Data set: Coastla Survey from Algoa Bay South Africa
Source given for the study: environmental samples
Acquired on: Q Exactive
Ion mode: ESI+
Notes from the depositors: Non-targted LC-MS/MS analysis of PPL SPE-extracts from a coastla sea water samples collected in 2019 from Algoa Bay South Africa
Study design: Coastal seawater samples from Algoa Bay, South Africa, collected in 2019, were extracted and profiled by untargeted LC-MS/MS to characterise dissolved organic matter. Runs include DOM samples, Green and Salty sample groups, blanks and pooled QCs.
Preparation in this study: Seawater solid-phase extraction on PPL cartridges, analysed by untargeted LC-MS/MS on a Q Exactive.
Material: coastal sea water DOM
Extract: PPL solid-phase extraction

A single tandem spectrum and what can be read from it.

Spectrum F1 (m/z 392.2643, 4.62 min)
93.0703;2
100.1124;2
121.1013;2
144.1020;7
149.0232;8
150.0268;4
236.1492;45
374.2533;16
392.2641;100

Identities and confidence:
F1 (392.2643): Ion formula probably C19H38NO7+.
Peak assignments: 93.0703 = C7H9+; 100.1124 = C6H14N+; 144.1020 = C7H14NO2+; 149.0232 = C8H5O3+; 236.1492 = C10H22NO5+; 374.2533 = C19H36NO6+ loss of H2O; 392.2641 = C19H38NO7+ (precursor)
